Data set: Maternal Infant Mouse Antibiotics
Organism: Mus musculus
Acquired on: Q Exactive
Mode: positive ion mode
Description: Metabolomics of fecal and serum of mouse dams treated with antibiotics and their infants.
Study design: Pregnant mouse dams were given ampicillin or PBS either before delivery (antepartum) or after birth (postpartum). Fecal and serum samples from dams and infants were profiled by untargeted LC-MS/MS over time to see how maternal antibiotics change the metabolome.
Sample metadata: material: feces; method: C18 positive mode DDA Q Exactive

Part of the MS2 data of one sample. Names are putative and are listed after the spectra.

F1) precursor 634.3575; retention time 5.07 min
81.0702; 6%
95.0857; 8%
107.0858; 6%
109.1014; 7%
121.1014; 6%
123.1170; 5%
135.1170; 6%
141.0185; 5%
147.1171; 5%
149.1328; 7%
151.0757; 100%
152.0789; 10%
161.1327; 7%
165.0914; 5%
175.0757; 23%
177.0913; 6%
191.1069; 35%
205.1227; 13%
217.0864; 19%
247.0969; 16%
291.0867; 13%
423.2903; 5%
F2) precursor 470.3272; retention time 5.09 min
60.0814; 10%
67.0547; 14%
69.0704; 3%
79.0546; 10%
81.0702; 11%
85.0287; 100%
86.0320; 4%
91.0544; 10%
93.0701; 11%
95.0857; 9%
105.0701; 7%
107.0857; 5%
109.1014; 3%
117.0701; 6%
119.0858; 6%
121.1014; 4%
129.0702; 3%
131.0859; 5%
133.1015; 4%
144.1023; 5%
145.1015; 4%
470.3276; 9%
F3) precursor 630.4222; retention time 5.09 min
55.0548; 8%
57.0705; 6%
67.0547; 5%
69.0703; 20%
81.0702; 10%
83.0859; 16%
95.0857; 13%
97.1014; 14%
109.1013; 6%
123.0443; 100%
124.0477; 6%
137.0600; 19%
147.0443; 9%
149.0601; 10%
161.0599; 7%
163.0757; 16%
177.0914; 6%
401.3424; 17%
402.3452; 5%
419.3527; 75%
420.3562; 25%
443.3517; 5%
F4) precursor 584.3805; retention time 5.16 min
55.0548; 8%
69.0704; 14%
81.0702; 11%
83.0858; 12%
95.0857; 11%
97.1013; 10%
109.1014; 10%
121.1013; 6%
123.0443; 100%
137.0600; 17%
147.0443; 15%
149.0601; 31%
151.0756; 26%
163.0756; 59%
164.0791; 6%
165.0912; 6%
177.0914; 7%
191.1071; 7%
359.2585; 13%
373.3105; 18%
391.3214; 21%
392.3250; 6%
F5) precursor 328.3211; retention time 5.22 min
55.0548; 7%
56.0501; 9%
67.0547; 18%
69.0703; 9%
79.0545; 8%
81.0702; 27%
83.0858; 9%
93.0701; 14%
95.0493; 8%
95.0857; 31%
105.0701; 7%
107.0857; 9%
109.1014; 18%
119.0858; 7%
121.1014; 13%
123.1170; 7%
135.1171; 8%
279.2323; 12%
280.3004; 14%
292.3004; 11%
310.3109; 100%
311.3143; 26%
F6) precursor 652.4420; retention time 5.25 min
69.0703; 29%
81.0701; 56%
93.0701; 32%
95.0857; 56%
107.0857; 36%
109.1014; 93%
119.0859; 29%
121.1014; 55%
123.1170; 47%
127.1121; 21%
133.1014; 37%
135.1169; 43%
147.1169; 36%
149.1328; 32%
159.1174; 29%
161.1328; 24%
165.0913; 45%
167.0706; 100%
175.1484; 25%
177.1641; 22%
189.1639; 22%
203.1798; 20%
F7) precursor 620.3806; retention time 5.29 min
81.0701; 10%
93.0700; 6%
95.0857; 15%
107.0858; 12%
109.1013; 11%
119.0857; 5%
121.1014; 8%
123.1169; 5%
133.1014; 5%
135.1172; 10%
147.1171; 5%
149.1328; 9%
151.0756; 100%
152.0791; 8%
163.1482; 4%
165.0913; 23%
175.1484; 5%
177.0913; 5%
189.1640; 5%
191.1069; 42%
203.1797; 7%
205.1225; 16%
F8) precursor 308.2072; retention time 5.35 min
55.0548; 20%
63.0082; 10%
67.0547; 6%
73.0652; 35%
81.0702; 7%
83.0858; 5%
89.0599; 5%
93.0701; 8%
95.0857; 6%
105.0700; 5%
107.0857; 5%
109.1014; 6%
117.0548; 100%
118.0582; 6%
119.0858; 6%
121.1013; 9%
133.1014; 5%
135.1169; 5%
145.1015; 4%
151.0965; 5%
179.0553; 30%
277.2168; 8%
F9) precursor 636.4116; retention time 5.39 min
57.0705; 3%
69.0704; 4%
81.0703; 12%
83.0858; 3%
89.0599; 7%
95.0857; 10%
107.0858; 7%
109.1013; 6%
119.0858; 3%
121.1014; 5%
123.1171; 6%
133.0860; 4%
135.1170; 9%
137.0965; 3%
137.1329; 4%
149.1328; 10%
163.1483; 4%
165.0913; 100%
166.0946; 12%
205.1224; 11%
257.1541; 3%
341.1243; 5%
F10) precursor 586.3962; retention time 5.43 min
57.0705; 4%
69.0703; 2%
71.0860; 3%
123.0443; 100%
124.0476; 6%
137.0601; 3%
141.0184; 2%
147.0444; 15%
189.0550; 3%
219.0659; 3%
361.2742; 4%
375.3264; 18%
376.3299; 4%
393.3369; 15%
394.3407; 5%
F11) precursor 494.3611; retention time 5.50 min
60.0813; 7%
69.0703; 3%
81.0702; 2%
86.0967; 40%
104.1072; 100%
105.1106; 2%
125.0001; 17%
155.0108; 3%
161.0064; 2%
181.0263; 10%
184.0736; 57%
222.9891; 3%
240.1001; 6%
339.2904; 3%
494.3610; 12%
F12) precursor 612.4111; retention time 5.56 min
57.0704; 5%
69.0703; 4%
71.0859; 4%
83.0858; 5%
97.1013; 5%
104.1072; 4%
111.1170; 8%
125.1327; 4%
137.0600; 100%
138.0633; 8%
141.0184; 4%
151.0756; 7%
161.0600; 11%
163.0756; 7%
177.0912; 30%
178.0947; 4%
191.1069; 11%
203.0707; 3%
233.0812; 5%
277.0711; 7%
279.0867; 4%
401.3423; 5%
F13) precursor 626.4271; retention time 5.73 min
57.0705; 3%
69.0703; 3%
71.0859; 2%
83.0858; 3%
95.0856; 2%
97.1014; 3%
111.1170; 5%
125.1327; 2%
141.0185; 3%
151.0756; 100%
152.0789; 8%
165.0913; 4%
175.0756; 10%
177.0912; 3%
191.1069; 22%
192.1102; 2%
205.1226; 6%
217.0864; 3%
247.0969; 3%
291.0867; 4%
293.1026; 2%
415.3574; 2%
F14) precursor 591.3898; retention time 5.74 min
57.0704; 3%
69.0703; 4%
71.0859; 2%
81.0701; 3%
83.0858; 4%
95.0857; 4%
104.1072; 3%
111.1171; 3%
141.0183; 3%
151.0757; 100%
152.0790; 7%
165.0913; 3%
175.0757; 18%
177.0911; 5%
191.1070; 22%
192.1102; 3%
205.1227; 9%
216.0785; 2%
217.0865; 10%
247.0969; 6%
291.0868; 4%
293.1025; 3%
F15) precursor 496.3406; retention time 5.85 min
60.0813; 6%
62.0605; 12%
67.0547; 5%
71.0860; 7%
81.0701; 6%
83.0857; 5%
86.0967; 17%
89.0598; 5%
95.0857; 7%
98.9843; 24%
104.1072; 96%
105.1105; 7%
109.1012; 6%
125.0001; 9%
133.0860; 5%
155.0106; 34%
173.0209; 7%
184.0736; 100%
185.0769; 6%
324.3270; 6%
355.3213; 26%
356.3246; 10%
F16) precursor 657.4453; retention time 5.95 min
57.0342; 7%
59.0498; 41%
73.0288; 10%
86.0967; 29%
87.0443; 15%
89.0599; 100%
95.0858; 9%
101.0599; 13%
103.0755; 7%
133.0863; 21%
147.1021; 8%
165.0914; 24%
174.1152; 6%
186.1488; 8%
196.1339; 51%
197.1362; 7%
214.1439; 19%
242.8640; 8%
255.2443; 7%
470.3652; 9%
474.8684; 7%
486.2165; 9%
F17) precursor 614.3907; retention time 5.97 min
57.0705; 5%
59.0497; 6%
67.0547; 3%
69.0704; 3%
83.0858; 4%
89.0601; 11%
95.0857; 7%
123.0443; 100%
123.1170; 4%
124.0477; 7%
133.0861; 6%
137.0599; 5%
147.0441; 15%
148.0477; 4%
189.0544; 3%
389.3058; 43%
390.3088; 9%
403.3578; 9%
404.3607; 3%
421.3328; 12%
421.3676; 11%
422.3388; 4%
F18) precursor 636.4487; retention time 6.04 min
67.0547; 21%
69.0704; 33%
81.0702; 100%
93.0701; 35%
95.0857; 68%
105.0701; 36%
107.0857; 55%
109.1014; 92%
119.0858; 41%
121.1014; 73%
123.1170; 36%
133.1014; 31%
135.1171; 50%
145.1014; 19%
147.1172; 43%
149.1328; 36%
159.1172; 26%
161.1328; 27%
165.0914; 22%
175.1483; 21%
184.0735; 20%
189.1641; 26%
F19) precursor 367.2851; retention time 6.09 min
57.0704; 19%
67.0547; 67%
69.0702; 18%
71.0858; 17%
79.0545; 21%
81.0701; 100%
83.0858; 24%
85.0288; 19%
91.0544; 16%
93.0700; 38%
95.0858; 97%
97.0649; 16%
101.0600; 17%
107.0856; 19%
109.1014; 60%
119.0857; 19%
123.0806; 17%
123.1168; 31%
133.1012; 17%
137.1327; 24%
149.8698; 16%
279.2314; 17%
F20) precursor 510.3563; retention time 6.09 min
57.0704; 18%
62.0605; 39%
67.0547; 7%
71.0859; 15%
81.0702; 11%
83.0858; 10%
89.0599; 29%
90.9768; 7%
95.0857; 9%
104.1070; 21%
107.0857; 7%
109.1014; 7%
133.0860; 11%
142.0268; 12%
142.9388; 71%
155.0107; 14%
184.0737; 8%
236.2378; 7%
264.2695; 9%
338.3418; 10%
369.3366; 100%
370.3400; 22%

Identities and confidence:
F1 (634.3575): Likely formula C34H48O10 ([M+NH4]+, ion C34H52NO10+).
Peaks:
  81.0702 = C6H9+
  95.0857 = C7H11+
  107.0858 = C8H11+
  109.1014 = C8H13+
  121.1014 = C9H13+
  123.1170 = C9H15+
  135.1170 = C10H15+
  141.0185 = C6H5O4+
  147.1171 = C11H15+
  149.1328 = C11H17+
  151.0757 = C9H11O2+
  161.1327 = C12H17+
  165.0914 = C10H13O2+
  175.0757 = C11H11O2+
  177.0913 = C11H13O2+
  191.1069 = C12H15O2+
  205.1227 = C13H17O2+
  217.0864 = C13H13O3+
  247.0969 = C14H15O4+
  291.0867 = C15H15O6+
  423.2903 = C28H39O3+
F2 (470.3272): Composition C29H44NO4+; not identified further. Likely class: Fatty Acyls.
Peaks:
  60.0814 = C3H10N+
  67.0547 = C5H7+
  79.0546 = C6H7+
  81.0702 = C6H9+
  85.0287 = C4H5O2+
  91.0544 = C7H7+
  93.0701 = C7H9+
  95.0857 = C7H11+
  105.0701 = C8H9+
  107.0857 = C8H11+
  117.0701 = C9H9+
  119.0858 = C9H11+
  121.1014 = C9H13+
  131.0859 = C10H11+
  133.1015 = C10H13+
  144.1023 = C7H14NO2+
  470.3276 = C29H44NO4+ (precursor)
F3 (630.4222): Composition C33H60NO10+; not identified further. This ion alone may not settle the call. (p = 0.94).
Peaks:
  55.0548 = C4H7+
  57.0705 = C4H9+
  67.0547 = C5H7+
  69.0703 = C5H9+
  81.0702 = C6H9+
  83.0859 = C6H11+
  95.0857 = C7H11+
  97.1014 = C7H13+
  109.1013 = C8H13+
  123.0443 = C7H7O2+
  137.0600 = C8H9O2+
  147.0443 = C9H7O2+
  149.0601 = C9H9O2+
  161.0599 = C10H9O2+
  163.0757 = C10H11O2+
  177.0914 = C11H13O2+
  401.3424 = C27H45O2+
  419.3527 = C27H47O3+
F4 (584.3805): Likely formula C31H50O9 ([M+NH4]+, ion C31H54NO9+). (p = 0.98).
Peaks:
  55.0548 = C4H7+
  69.0704 = C5H9+
  81.0702 = C6H9+
  83.0858 = C6H11+
  95.0857 = C7H11+
  97.1013 = C7H13+
  109.1014 = C8H13+
  121.1013 = C9H13+
  123.0443 = C7H7O2+
  137.0600 = C8H9O2+
  147.0443 = C9H7O2+
  149.0601 = C9H9O2+
  151.0756 = C9H11O2+
  163.0756 = C10H11O2+
  165.0912 = C10H13O2+
  177.0914 = C11H13O2+
  191.1071 = C12H15O2+
  359.2585 = C23H35O3+
  373.3105 = C25H41O2+
  391.3214 = C25H43O3+
F5 (328.3211): Ion formula probably C20H42NO2+.
Peaks:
  55.0548 = C4H7+
  56.0501 = C3H6N+
  67.0547 = C5H7+
  69.0703 = C5H9+
  79.0545 = C6H7+
  81.0702 = C6H9+
  83.0858 = C6H11+
  93.0701 = C7H9+
  95.0493 = C6H7O+
  95.0857 = C7H11+
  105.0701 = C8H9+
  107.0857 = C8H11+
  109.1014 = C8H13+
  119.0858 = C9H11+
  121.1014 = C9H13+
  123.1170 = C9H15+
  135.1171 = C10H15+
  280.3004 = C19H38N+
  292.3004 = C20H38N+
  310.3109 = C20H40NO+
F6 (652.4420): Ion formula probably C36H62NO9+. (p = 0.62).
Peaks:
  69.0703 = C5H9+
  81.0701 = C6H9+
  93.0701 = C7H9+
  95.0857 = C7H11+
  107.0857 = C8H11+
  109.1014 = C8H13+
  119.0859 = C9H11+
  121.1014 = C9H13+
  123.1170 = C9H15+
  127.1121 = C8H15O+
  133.1014 = C10H13+
  135.1169 = C10H15+
  147.1169 = C11H15+
  149.1328 = C11H17+
  159.1174 = C12H15+
  161.1328 = C12H17+
  165.0913 = C10H13O2+
  167.0706 = C9H11O3+
  175.1484 = C13H19+
  177.1641 = C13H21+
  189.1639 = C14H21+
  203.1798 = C15H23+
F7 (620.3806): Likely formula C34H50O9 ([M+NH4]+, ion C34H54NO9+).
Peaks:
  81.0701 = C6H9+
  93.0700 = C7H9+
  95.0857 = C7H11+
  107.0858 = C8H11+
  109.1013 = C8H13+
  119.0857 = C9H11+
  121.1014 = C9H13+
  123.1169 = C9H15+
  133.1014 = C10H13+
  135.1172 = C10H15+
  147.1171 = C11H15+
  149.1328 = C11H17+
  151.0756 = C9H11O2+
  165.0913 = C10H13O2+
  175.1484 = C13H19+
  177.0913 = C11H13O2+
  189.1640 = C14H21+
  191.1069 = C12H15O2+
  203.1797 = C15H23+
  205.1225 = C13H17O2+
F8 (308.2072): Likely formula C14H26O6 ([M+NH4]+, ion C14H30NO6+).
Structure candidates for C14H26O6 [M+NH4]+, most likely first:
  CC(OC(=O)OC(C)(C)C)C(C)OC(=O)OC(C)(C)C, p=11%
  CC(C)(C)OC(=O)OCCCCOC(=O)OC(C)(C)C (in silico), p=8%
  butan-2-yl 3-butan-2-yloxycarbonyloxybutan-2-yl carbonate, CCC(C)OC(=O)OC(C)C(C)OC(=O)OC(C)CC, p=4%
  none of these, p=77%
Peaks:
  55.0548 = C4H7+
  63.0082 = CH3O3+
  67.0547 = C5H7+
  73.0652 = C4H9O+
  81.0702 = C6H9+
  83.0858 = C6H11+
  89.0599 = C4H9O2+
  93.0701 = C7H9+
  95.0857 = C7H11+
  105.0700 = C8H9+
  107.0857 = C8H11+
  109.1014 = C8H13+
  117.0548 = C5H9O3+
  119.0858 = C9H11+
  121.1013 = C9H13+
  133.1014 = C10H13+
  135.1169 = C10H15+
  145.1015 = C11H13+
  151.0965 = C6H15O4+
  179.0553 = C6H11O6+
F9 (636.4116): Likely formula C35H54O9 ([M+NH4]+, ion C35H58NO9+). Likely class: Prenol lipids. (p = 0.97).
Peaks:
  69.0704 = C5H9+
  81.0703 = C6H9+
  95.0857 = C7H11+
  107.0858 = C8H11+
  109.1013 = C8H13+
  121.1014 = C9H13+
  123.1171 = C9H15+
  135.1170 = C10H15+
  137.1329 = C10H17+
  149.1328 = C11H17+
  163.1483 = C12H19+
  165.0913 = C10H13O2+
  205.1224 = C13H17O2+
  341.1243 = C16H21O8+
F10 (586.3962): Likely formula C31H52O9 ([M+NH4]+, ion C31H56NO9+). (p = 0.94).
Peaks:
  123.0443 = C7H7O2+
  147.0444 = C9H7O2+
  375.3264 = C25H43O2+
  393.3369 = C25H45O3+
F11 (494.3611): [M+H]+ of LPC O-17:1, C25H52NO6P.
Peaks:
  60.0813 = C3H10N+
  86.0967 = C5H12N+
  104.1072 = C5H14NO+
  125.0001 = C2H6O4P+
  181.0263 = C5H10O5P+
  184.0736 = C5H15NO4P+
  240.1001 = C8H19NO5P+
  494.3610 = C25H53NO6P+ (precursor)
F12 (612.4111): Likely formula C33H54O9 ([M+NH4]+, ion C33H58NO9+). Likely class: Prenol lipids.
Peaks:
  57.0704 = C4H9+
  71.0859 = C5H11+
  83.0858 = C6H11+
  97.1013 = C7H13+
  111.1170 = C8H15+
  125.1327 = C9H17+
  137.0600 = C8H9O2+
  141.0184 = C6H5O4+
  151.0756 = C9H11O2+
  161.0600 = C10H9O2+
  163.0756 = C10H11O2+
  177.0912 = C11H13O2+
  191.1069 = C12H15O2+
  233.0812 = C13H13O4+
  277.0711 = C14H13O6+
  279.0867 = C14H15O6+
  401.3423 = C27H45O2+
F13 (626.4271): Likely formula C34H56O9 ([M+NH4]+, ion C34H60NO9+). Likely class: Prenol lipids.
Peaks:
  111.1170 = C8H15+
  151.0756 = C9H11O2+
  175.0756 = C11H11O2+
  191.1069 = C12H15O2+
  205.1226 = C13H17O2+
F14 (591.3898): Composition C34H55O8+; not identified further. Likely class: Prenol lipids.
Peaks:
  69.0703 = C5H9+
  83.0858 = C6H11+
  151.0757 = C9H11O2+
  175.0757 = C11H11O2+
  177.0911 = C11H13O2+
  191.1070 = C12H15O2+
  205.1227 = C13H17O2+
  217.0865 = C13H13O3+
  247.0969 = C14H15O4+
F15 (496.3406): Composition C24H51NO7P+; not identified further.
Peaks:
  60.0813 = C3H10N+
  62.0605 = C2H8NO+
  67.0547 = C5H7+
  71.0860 = C5H11+
  81.0701 = C6H9+
  83.0857 = C6H11+
  86.0967 = C5H12N+
  95.0857 = C7H11+
  98.9843 = H4O4P+
  104.1072 = C5H14NO+
  109.1012 = C8H13+
  125.0001 = C2H6O4P+
  155.0106 = C3H8O5P+
  173.0209 = C3H10O6P+
  184.0736 = C5H15NO4P+
  324.3270 = C21H42NO+
  355.3213 = C22H43O3+
F16 (657.4453): [M+NH4]+ of C33H57N3O9: Enniatin B, CC(C)C1OC(=O)C(C(C)C)N(C)C(=O)C(C(C)C)OC(=O)C(C(C)C)N(C)C(=O)C(C(C)C)OC(=O)C(C(C)C)N(C)C1=O, or an isomer much like it. Likely class: Peptidomimetics. (p = 0.96).
Structure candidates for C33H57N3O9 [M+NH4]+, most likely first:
  Enniatin B, CC(C)C1OC(=O)C(C(C)C)N(C)C(=O)C(C(C)C)OC(=O)C(C(C)C)N(C)C(=O)C(C(C)C)OC(=O)C(C(C)C)N(C)C1=O, p=34%
  none of these, p=66%
Peaks:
  57.0342 = C3H5O+
  59.0498 = C3H7O+
  73.0288 = C3H5O2+
  86.0967 = C5H12N+
  87.0443 = C4H7O2+
  95.0858 = C7H11+
  101.0599 = C5H9O2+
  103.0755 = C5H11O2+
  147.1021 = C7H15O3+
  165.0914 = C10H13O2+
  186.1488 = C10H20NO2+
  196.1339 = C11H18NO2+
  214.1439 = C11H20NO3+
  255.2443 = C15H31N2O+
  470.3652 = C30H48NO3+
F17 (614.3907): Likely formula C32H52O10 ([M+NH4]+, ion C32H56NO10+).
Peaks:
  57.0705 = C4H9+
  59.0497 = C3H7O+
  89.0601 = C4H9O2+
  95.0857 = C7H11+
  123.0443 = C7H7O2+
  133.0861 = C6H13O3+
  137.0599 = C8H9O2+
  147.0441 = C9H7O2+
  389.3058 = C25H41O3+
  403.3578 = C27H47O2+
  421.3328 = C26H45O4+
  421.3676 = C27H49O3+
F18 (636.4487): Likely formula C36H58O8 ([M+NH4]+, ion C36H62NO8+).
Peaks:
  67.0547 = C5H7+
  69.0704 = C5H9+
  81.0702 = C6H9+
  93.0701 = C7H9+
  95.0857 = C7H11+
  105.0701 = C8H9+
  107.0857 = C8H11+
  109.1014 = C8H13+
  119.0858 = C9H11+
  121.1014 = C9H13+
  123.1170 = C9H15+
  133.1014 = C10H13+
  135.1171 = C10H15+
  145.1014 = C11H13+
  147.1172 = C11H15+
  149.1328 = C11H17+
  159.1172 = C12H15+
  161.1328 = C12H17+
  165.0914 = C10H13O2+
  175.1483 = C13H19+
  184.0735 = C9H12O4+•
  189.1641 = C14H21+
F19 (367.2851): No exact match. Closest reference: FA 20:3;O2 ([M+H]+ 339.2530), shifted by +28.0313 (+C2H4). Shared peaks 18, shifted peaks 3. Ion C22H39O4+, neutral C22H38O4. Treat the relationship as a lead only.
Peaks:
  57.0704 = C4H9+
  67.0547 = C5H7+
  69.0702 = C5H9+
  71.0858 = C5H11+
  79.0545 = C6H7+
  81.0701 = C6H9+
  83.0858 = C6H11+
  85.0288 = C4H5O2+
  91.0544 = C7H7+
  93.0700 = C7H9+
  95.0858 = C7H11+
  97.0649 = C6H9O+
  107.0856 = C8H11+
  109.1014 = C8H13+
  119.0857 = C9H11+
  123.0806 = C8H11O+
  123.1168 = C9H15+
  133.1012 = C10H13+
  137.1327 = C10H17+
F20 (510.3563): Composition C25H53NO7P+; not identified further. Likely class: Glycerophospholipids.
Peaks:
  57.0704 = C4H9+
  62.0605 = C2H8NO+
  67.0547 = C5H7+
  71.0859 = C5H11+
  81.0702 = C6H9+
  83.0858 = C6H11+
  95.0857 = C7H11+
  104.1070 = C5H14NO+
  107.0857 = C8H11+
  109.1014 = C8H13+
  142.0268 = C2H9NO4P+
  155.0107 = C3H8O5P+
  184.0737 = C5H15NO4P+
  236.2378 = C16H30N+
  264.2695 = C18H34N+
  338.3418 = C22H44NO+
  369.3366 = C23H45O3+
